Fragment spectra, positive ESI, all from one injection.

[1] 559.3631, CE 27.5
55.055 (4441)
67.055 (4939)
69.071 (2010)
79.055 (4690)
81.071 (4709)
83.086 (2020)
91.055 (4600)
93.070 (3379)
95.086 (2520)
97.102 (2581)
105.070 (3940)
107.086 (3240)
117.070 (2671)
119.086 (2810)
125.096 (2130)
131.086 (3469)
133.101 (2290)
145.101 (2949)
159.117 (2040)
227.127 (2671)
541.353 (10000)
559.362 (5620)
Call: The ion is C33H51O7+. Confidence 0.95.
Peak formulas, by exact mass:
- m/z 559.362 C33H51O7+ precursor
- m/z 541.353 C33H49O6+ (H2O lost)
- m/z 227.127 C12H19O4+
- m/z 159.117 C12H15+
- m/z 145.101 C11H13+
- m/z 133.101 C10H13+
- m/z 131.086 C10H11+
- m/z 125.096 C8H13O+
- m/z 119.086 C9H11+
- m/z 117.070 C9H9+
- m/z 107.086 C8H11+
- m/z 105.070 C8H9+
- m/z 97.102 C7H13+
- m/z 95.086 C7H11+
- m/z 93.070 C7H9+
- m/z 91.055 C7H7+
- m/z 83.086 C6H11+
- m/z 81.071 C6H9+
- m/z 79.055 C6H7+
- m/z 69.071 C5H9+
- m/z 67.055 C5H7+
- m/z 55.055 C4H7+

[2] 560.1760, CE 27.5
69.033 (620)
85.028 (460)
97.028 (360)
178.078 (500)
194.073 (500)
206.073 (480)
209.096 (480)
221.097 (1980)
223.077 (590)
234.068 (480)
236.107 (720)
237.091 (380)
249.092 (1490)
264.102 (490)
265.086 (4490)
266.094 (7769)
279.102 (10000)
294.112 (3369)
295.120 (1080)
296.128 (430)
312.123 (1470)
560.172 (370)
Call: Tentative composition C27H30NO12+. Confidence 0.59.
Peak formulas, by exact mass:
- m/z 560.172 C27H30NO12+ precursor
- m/z 312.123 C18H18NO4+
- m/z 296.128 C18H18NO3+
- m/z 295.120 C18H17NO3+•
- m/z 294.112 C18H16NO3+
- m/z 279.102 C18H15O3+
- m/z 266.094 C17H14O3+•
- m/z 265.086 C17H13O3+
- m/z 264.102 C17H14NO2+
- m/z 249.092 C17H13O2+
- m/z 236.107 C16H14NO+
- m/z 223.077 C15H11O2+
- m/z 221.097 C16H13O+
- m/z 209.096 C15H13O+
- m/z 85.028 C4H5O2+
- m/z 69.033 C4H5O+

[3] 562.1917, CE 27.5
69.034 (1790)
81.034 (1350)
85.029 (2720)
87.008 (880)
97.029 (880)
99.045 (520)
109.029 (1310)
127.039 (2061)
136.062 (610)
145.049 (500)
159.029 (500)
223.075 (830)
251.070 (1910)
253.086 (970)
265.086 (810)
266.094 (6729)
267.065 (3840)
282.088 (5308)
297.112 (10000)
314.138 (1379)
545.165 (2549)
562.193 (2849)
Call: Tentative composition C27H32NO12+. Confidence 0.83.
Peak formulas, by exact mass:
- m/z 562.193 C27H32NO12+ precursor
- m/z 545.165 C27H29O12+ (NH3 lost)
- m/z 314.138 C18H20NO4+
- m/z 297.112 C18H17O4+
- m/z 282.088 C17H14O4+•
- m/z 267.065 C16H11O4+
- m/z 266.094 C17H14O3+•
- m/z 265.086 C17H13O3+
- m/z 253.086 C16H13O3+
- m/z 251.070 C16H11O3+
- m/z 223.075 C15H11O2+
- m/z 159.029 C6H7O5+
- m/z 145.049 C6H9O4+
- m/z 127.039 C6H7O3+
- m/z 109.029 C6H5O2+
- m/z 99.045 C5H7O2+
- m/z 97.029 C5H5O2+
- m/z 87.008 C3H3O3+
- m/z 85.029 C4H5O2+
- m/z 81.034 C5H5O+
- m/z 69.034 C4H5O+

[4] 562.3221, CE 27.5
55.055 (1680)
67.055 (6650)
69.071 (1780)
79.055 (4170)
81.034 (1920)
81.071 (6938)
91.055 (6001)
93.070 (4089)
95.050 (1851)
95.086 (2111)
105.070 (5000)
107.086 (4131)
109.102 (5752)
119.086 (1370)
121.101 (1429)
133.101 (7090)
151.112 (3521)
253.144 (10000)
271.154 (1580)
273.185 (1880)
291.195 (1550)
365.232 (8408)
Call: Ion C27H48NO11+, likely [M+NH4]+ of C27H44O11; structure open. Confidence 0.99.
Peak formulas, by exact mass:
- m/z 365.232 C21H33O5+ (C6H15NO6 lost)
- m/z 291.195 C18H27O3+
- m/z 273.185 C18H25O2+
- m/z 271.154 C14H23O5+
- m/z 253.144 C14H21O4+
- m/z 151.112 C10H15O+
- m/z 133.101 C10H13+
- m/z 121.101 C9H13+
- m/z 119.086 C9H11+
- m/z 109.102 C8H13+
- m/z 107.086 C8H11+
- m/z 105.070 C8H9+
- m/z 95.086 C7H11+
- m/z 95.050 C6H7O+
- m/z 93.070 C7H9+
- m/z 91.055 C7H7+
- m/z 81.071 C6H9+
- m/z 81.034 C5H5O+
- m/z 79.055 C6H7+
- m/z 69.071 C5H9+
- m/z 67.055 C5H7+
- m/z 55.055 C4H7+

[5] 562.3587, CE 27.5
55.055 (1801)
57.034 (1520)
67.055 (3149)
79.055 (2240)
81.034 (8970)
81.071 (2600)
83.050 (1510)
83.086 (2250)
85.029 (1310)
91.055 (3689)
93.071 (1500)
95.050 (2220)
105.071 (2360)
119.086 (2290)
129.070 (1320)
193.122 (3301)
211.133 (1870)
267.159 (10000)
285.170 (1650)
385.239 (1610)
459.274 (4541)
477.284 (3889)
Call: Ion C28H52NO10+, likely [M+NH4]+ of C28H48O10; structure open. Confidence 0.98.
Peak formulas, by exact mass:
- m/z 477.284 C27H41O7+ (CH11NO3 lost)
- m/z 459.274 C27H39O6+ (CH13NO4 lost)
- m/z 285.170 C15H25O5+
- m/z 267.159 C15H23O4+
- m/z 211.133 C12H19O3+
- m/z 193.122 C12H17O2+
- m/z 129.070 C10H9+
- m/z 119.086 C9H11+
- m/z 105.071 C8H9+
- m/z 95.050 C6H7O+
- m/z 93.071 C7H9+
- m/z 91.055 C7H7+
- m/z 85.029 C4H5O2+
- m/z 83.086 C6H11+
- m/z 83.050 C5H7O+
- m/z 81.071 C6H9+
- m/z 81.034 C5H5O+
- m/z 79.055 C6H7+
- m/z 67.055 C5H7+
- m/z 57.034 C3H5O+
- m/z 55.055 C4H7+

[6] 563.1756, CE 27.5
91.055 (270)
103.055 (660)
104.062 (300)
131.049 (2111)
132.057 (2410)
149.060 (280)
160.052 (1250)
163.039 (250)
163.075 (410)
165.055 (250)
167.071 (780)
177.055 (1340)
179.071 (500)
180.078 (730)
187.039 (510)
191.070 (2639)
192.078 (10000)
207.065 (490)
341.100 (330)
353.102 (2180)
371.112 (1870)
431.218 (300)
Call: Ion C27H31O13+, likely [M+H]+ of C27H30O13; structure open. Confidence 0.85.
Peak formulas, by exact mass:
- m/z 371.112 C20H19O7+ (C7H12O6 lost)
- m/z 353.102 C20H17O6+
- m/z 207.065 C11H11O4+
- m/z 192.078 C11H12O3+•
- m/z 191.070 C11H11O3+
- m/z 187.039 C11H7O3+
- m/z 179.071 C10H11O3+
- m/z 177.055 C10H9O3+
- m/z 167.071 C9H11O3+
- m/z 163.075 C10H11O2+
- m/z 160.052 C10H8O2+•
- m/z 132.057 C9H8O+•
- m/z 131.049 C9H7O+
- m/z 103.055 C8H7+

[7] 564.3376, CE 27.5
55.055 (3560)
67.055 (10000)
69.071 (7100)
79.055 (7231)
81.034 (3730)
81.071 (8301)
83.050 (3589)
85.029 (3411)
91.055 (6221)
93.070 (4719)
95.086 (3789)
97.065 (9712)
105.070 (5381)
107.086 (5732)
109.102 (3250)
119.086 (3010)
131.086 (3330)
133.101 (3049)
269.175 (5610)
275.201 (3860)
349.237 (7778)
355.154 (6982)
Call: Ion C27H50NO11+, likely [M+NH4]+ of C27H46O11; structure open. Confidence 0.92.
Peak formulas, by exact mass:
- m/z 275.201 C18H27O2+
- m/z 269.175 C15H25O4+
- m/z 133.101 C10H13+
- m/z 131.086 C10H11+
- m/z 119.086 C9H11+
- m/z 109.102 C8H13+
- m/z 107.086 C8H11+
- m/z 105.070 C8H9+
- m/z 97.065 C6H9O+
- m/z 95.086 C7H11+
- m/z 93.070 C7H9+
- m/z 91.055 C7H7+
- m/z 85.029 C4H5O2+
- m/z 83.050 C5H7O+
- m/z 81.071 C6H9+
- m/z 81.034 C5H5O+
- m/z 79.055 C6H7+
- m/z 69.071 C5H9+
- m/z 67.055 C5H7+
- m/z 55.055 C4H7+

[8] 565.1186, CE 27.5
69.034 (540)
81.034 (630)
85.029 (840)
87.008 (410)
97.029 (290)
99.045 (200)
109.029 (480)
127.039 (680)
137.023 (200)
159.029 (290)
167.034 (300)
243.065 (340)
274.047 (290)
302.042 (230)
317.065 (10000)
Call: [M+H]+ of C25H24O15: Isorhamnetin 3-(6''-malonylglucoside), COc1cc(-c2oc3cc(O)cc(O)c3c(=O)c2OC2OC(COC(=O)CC(=O)O)C(O)C(O)C2O)ccc1O, or an isomer much like it. Class: Flavonoids. Confidence 0.91.
Peak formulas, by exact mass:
- m/z 317.065 C16H13O7+
- m/z 127.039 C6H7O3+
- m/z 109.029 C6H5O2+
- m/z 87.008 C3H3O3+
- m/z 85.029 C4H5O2+
- m/z 81.034 C5H5O+
- m/z 69.034 C4H5O+
Candidates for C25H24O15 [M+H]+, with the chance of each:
- Isorhamnetin 3-(6''-malonylglucoside), COc1cc(-c2oc3cc(O)cc(O)c3c(=O)c2OC2OC(COC(=O)CC(=O)O)C(O)C(O)C2O)ccc1O (0.48)
- none of these (0.52)

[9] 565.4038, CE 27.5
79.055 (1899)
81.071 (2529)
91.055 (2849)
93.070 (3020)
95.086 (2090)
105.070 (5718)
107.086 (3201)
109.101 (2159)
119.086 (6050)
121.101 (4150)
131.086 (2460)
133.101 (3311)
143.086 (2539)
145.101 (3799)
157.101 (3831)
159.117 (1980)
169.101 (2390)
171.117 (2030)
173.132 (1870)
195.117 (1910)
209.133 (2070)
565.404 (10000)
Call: The ion is C40H53O2+. Class: Prenol lipids. Confidence 0.99.
Peak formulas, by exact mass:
- m/z 565.404 C40H53O2+ precursor
- m/z 209.133 C16H17+
- m/z 195.117 C15H15+
- m/z 173.132 C13H17+
- m/z 171.117 C13H15+
- m/z 169.101 C13H13+
- m/z 159.117 C12H15+
- m/z 157.101 C12H13+
- m/z 145.101 C11H13+
- m/z 143.086 C11H11+
- m/z 133.101 C10H13+
- m/z 131.086 C10H11+
- m/z 121.101 C9H13+
- m/z 119.086 C9H11+
- m/z 109.101 C8H13+
- m/z 107.086 C8H11+
- m/z 105.070 C8H9+
- m/z 95.086 C7H11+
- m/z 93.070 C7H9+
- m/z 91.055 C7H7+
- m/z 81.071 C6H9+
- m/z 79.055 C6H7+
Candidates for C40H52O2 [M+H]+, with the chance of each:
- Alloxanthin, CC(C#CC1=C(C)CC(O)CC1(C)C)=CC=CC(C)=CC=CC=C(C)C=CC=C(C)C#CC1=C(C)CC(O)CC1(C)C (0.07)
- CC(C#CC1=C(C)C=CCC1(C)C)=CC=CC(C)=CC=CC=C(C)C=CC=C(C)C=CC12OC(CC1(C)C)CC2(C)O (in silico) (0.03)
- none of these (0.90)

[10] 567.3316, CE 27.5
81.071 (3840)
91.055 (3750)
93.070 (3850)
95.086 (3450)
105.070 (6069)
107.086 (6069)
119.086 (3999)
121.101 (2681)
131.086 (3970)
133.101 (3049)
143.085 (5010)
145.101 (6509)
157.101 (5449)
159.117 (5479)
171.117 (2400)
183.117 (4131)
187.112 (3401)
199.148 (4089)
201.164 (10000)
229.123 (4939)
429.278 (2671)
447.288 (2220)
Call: The ion is C34H47O7+. Confidence 0.94.
Peak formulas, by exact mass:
- m/z 429.278 C30H37O2+ (C4H10O5 lost)
- m/z 229.123 C15H17O2+
- m/z 201.164 C15H21+
- m/z 199.148 C15H19+
- m/z 187.112 C13H15O+
- m/z 183.117 C14H15+
- m/z 171.117 C13H15+
- m/z 159.117 C12H15+
- m/z 157.101 C12H13+
- m/z 145.101 C11H13+
- m/z 143.085 C11H11+
- m/z 133.101 C10H13+
- m/z 131.086 C10H11+
- m/z 121.101 C9H13+
- m/z 119.086 C9H11+
- m/z 107.086 C8H11+
- m/z 105.070 C8H9+
- m/z 95.086 C7H11+
- m/z 93.070 C7H9+
- m/z 91.055 C7H7+
- m/z 81.071 C6H9+

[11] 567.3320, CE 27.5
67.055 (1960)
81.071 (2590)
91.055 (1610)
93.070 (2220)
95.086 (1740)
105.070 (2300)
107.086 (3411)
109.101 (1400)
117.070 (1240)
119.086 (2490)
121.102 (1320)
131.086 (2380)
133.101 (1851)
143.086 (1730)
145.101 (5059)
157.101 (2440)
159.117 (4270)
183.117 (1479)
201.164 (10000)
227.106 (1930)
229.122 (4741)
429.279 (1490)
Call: The ion is C34H47O7+. Confidence 0.94.
Peak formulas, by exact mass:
- m/z 429.279 C30H37O2+ (C4H10O5 lost)
- m/z 229.122 C15H17O2+
- m/z 227.106 C15H15O2+
- m/z 201.164 C15H21+
- m/z 183.117 C14H15+
- m/z 159.117 C12H15+
- m/z 157.101 C12H13+
- m/z 145.101 C11H13+
- m/z 143.086 C11H11+
- m/z 133.101 C10H13+
- m/z 131.086 C10H11+
- m/z 121.102 C9H13+
- m/z 119.086 C9H11+
- m/z 117.070 C9H9+
- m/z 109.101 C8H13+
- m/z 107.086 C8H11+
- m/z 105.070 C8H9+
- m/z 95.086 C7H11+
- m/z 93.070 C7H9+
- m/z 91.055 C7H7+
- m/z 81.071 C6H9+
- m/z 67.055 C5H7+

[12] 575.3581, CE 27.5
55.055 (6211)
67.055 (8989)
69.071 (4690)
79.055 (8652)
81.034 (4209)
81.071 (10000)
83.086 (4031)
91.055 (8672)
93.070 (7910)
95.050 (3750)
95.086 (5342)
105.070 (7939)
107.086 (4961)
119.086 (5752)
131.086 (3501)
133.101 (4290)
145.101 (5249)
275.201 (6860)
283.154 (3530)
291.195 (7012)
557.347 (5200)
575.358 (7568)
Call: The ion is C33H51O8+. Confidence 0.93.
Peak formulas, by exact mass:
- m/z 575.358 C33H51O8+ precursor
- m/z 557.347 C33H49O7+ (H2O lost)
- m/z 291.195 C18H27O3+
- m/z 283.154 C15H23O5+
- m/z 275.201 C18H27O2+
- m/z 145.101 C11H13+
- m/z 133.101 C10H13+
- m/z 131.086 C10H11+
- m/z 119.086 C9H11+
- m/z 107.086 C8H11+
- m/z 105.070 C8H9+
- m/z 95.086 C7H11+
- m/z 95.050 C6H7O+
- m/z 93.070 C7H9+
- m/z 91.055 C7H7+
- m/z 83.086 C6H11+
- m/z 81.071 C6H9+
- m/z 81.034 C5H5O+
- m/z 79.055 C6H7+
- m/z 69.071 C5H9+
- m/z 67.055 C5H7+
- m/z 55.055 C4H7+

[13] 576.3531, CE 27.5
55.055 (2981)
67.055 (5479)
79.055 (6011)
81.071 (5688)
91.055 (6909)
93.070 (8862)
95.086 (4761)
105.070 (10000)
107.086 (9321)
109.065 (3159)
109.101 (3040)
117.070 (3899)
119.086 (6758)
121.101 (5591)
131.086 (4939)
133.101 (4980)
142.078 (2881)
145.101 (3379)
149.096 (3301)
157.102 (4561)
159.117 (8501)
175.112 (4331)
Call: The ion is C32H50NO8+. Confidence 0.98.
Peak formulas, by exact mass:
- m/z 175.112 C12H15O+
- m/z 159.117 C12H15+
- m/z 157.102 C12H13+
- m/z 149.096 C10H13O+
- m/z 145.101 C11H13+
- m/z 142.078 C11H10+•
- m/z 133.101 C10H13+
- m/z 131.086 C10H11+
- m/z 121.101 C9H13+
- m/z 119.086 C9H11+
- m/z 117.070 C9H9+
- m/z 109.101 C8H13+
- m/z 109.065 C7H9O+
- m/z 107.086 C8H11+
- m/z 105.070 C8H9+
- m/z 95.086 C7H11+
- m/z 93.070 C7H9+
- m/z 91.055 C7H7+
- m/z 81.071 C6H9+
- m/z 79.055 C6H7+
- m/z 67.055 C5H7+
- m/z 55.055 C4H7+

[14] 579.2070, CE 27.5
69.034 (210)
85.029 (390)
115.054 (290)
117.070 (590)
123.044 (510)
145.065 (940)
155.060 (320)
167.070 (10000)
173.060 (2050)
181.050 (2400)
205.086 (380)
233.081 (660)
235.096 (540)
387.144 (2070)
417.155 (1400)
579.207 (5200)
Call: The ion is C28H35O13+. Class: Lignan glycosides. Confidence 1.00.
Peak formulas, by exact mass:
- m/z 579.207 C28H35O13+ precursor
- m/z 417.155 C22H25O8+ (C6H10O5 lost)
- m/z 387.144 C21H23O7+ (C7H12O6 lost)
- m/z 235.096 C13H15O4+
- m/z 233.081 C13H13O4+
- m/z 181.050 C9H9O4+
- m/z 173.060 C11H9O2+
- m/z 167.070 C9H11O3+
- m/z 145.065 C10H9O+
- m/z 123.044 C7H7O2+
- m/z 117.070 C9H9+

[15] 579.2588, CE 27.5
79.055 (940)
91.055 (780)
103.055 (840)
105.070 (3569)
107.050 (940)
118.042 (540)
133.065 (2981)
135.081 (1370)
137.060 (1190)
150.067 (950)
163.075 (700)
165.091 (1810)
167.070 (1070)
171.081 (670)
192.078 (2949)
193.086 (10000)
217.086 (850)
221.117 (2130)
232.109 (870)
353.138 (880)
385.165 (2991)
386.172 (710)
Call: Tentative composition C33H39O9+. Confidence 0.83.
Peak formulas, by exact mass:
- m/z 385.165 C22H25O6+ (C11H14O3 lost)
- m/z 353.138 C21H21O5+
- m/z 221.117 C13H17O3+
- m/z 217.086 C13H13O3+
- m/z 193.086 C11H13O3+
- m/z 192.078 C11H12O3+•
- m/z 171.081 C12H11O+
- m/z 167.070 C9H11O3+
- m/z 165.091 C10H13O2+
- m/z 163.075 C10H11O2+
- m/z 137.060 C8H9O2+
- m/z 135.081 C9H11O+
- m/z 133.065 C9H9O+
- m/z 107.050 C7H7O+
- m/z 105.070 C8H9+
- m/z 103.055 C8H7+
- m/z 91.055 C7H7+
- m/z 79.055 C6H7+

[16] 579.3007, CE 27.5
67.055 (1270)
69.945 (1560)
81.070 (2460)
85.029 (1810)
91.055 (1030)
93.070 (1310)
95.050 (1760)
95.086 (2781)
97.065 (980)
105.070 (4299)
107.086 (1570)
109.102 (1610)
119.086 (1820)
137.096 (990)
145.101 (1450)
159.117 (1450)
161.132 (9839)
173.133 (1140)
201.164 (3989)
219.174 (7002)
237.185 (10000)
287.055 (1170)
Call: Ion C27H47O13+, likely [M+H]+ of C27H46O13; structure open. Confidence 0.93.
Peak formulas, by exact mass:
- m/z 287.055 C15H11O6+
- m/z 237.185 C15H25O2+
- m/z 219.174 C15H23O+
- m/z 201.164 C15H21+
- m/z 173.133 C13H17+
- m/z 161.132 C12H17+
- m/z 159.117 C12H15+
- m/z 145.101 C11H13+
- m/z 137.096 C9H13O+
- m/z 119.086 C9H11+
- m/z 109.102 C8H13+
- m/z 107.086 C8H11+
- m/z 105.070 C8H9+
- m/z 97.065 C6H9O+
- m/z 95.086 C7H11+
- m/z 95.050 C6H7O+
- m/z 93.070 C7H9+
- m/z 91.055 C7H7+
- m/z 85.029 C4H5O2+
- m/z 81.070 C6H9+
- m/z 67.055 C5H7+

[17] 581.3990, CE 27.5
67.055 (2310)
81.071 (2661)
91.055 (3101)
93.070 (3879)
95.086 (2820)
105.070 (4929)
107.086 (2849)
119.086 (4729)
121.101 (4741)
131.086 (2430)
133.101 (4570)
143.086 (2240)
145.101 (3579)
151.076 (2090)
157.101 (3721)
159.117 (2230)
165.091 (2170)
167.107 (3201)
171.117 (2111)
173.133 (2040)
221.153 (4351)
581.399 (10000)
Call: Ion C40H53O3+, likely [M+H]+ of C40H52O3; structure open. Confidence 0.76.
Peak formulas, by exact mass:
- m/z 581.399 C40H53O3+ precursor
- m/z 221.153 C14H21O2+
- m/z 173.133 C13H17+
- m/z 171.117 C13H15+
- m/z 167.107 C10H15O2+
- m/z 165.091 C10H13O2+
- m/z 159.117 C12H15+
- m/z 157.101 C12H13+
- m/z 151.076 C9H11O2+
- m/z 145.101 C11H13+
- m/z 143.086 C11H11+
- m/z 133.101 C10H13+
- m/z 131.086 C10H11+
- m/z 121.101 C9H13+
- m/z 119.086 C9H11+
- m/z 107.086 C8H11+
- m/z 105.070 C8H9+
- m/z 95.086 C7H11+
- m/z 93.070 C7H9+
- m/z 91.055 C7H7+
- m/z 81.071 C6H9+
- m/z 67.055 C5H7+

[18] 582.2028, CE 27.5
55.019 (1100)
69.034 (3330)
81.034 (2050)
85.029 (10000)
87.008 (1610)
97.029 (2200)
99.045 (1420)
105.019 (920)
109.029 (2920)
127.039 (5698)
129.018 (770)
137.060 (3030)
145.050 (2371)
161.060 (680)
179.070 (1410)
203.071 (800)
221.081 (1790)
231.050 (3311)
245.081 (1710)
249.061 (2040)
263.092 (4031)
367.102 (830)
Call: Ion C23H36NO16+, likely [M+NH4]+ of C23H32O16; structure open. Confidence 0.99.
Peak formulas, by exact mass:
- m/z 263.092 C14H15O5+
- m/z 249.061 C9H13O8+
- m/z 245.081 C14H13O4+
- m/z 231.050 C9H11O7+
- m/z 221.081 C12H13O4+
- m/z 203.071 C12H11O3+
- m/z 179.070 C10H11O3+
- m/z 161.060 C10H9O2+
- m/z 145.050 C6H9O4+
- m/z 137.060 C8H9O2+
- m/z 129.018 C5H5O4+
- m/z 127.039 C6H7O3+
- m/z 109.029 C6H5O2+
- m/z 105.019 C3H5O4+
- m/z 99.045 C5H7O2+
- m/z 97.029 C5H5O2+
- m/z 87.008 C3H3O3+
- m/z 85.029 C4H5O2+
- m/z 81.034 C5H5O+
- m/z 69.034 C4H5O+
- m/z 55.019 C3H3O+

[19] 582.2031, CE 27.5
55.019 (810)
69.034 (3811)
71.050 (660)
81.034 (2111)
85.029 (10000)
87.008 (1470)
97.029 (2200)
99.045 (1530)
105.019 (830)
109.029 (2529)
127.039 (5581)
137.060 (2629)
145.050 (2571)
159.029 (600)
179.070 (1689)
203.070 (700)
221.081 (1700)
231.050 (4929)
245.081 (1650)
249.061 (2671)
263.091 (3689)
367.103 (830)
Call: Ion C23H36NO16+, likely [M+NH4]+ of C23H32O16; structure open. Confidence 0.99.
Peak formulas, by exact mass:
- m/z 263.091 C14H15O5+
- m/z 249.061 C9H13O8+
- m/z 245.081 C14H13O4+
- m/z 231.050 C9H11O7+
- m/z 221.081 C12H13O4+
- m/z 203.070 C12H11O3+
- m/z 179.070 C10H11O3+
- m/z 159.029 C6H7O5+
- m/z 145.050 C6H9O4+
- m/z 137.060 C8H9O2+
- m/z 127.039 C6H7O3+
- m/z 109.029 C6H5O2+
- m/z 105.019 C3H5O4+
- m/z 99.045 C5H7O2+
- m/z 97.029 C5H5O2+
- m/z 87.008 C3H3O3+
- m/z 85.029 C4H5O2+
- m/z 81.034 C5H5O+
- m/z 71.050 C4H7O+
- m/z 69.034 C4H5O+
- m/z 55.019 C3H3O+

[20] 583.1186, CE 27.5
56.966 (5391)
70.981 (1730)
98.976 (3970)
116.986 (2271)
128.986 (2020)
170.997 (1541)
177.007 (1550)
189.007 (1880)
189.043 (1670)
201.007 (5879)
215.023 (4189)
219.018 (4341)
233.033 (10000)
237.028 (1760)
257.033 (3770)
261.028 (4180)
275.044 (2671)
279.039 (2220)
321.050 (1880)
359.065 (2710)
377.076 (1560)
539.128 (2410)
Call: No confident match or formula.

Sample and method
Study organism: Liriodendron chinense
Acquired on: Q Exactive
Title: Reference metabolome of Liriodendron chinense, several tissues, redundant spectra removed
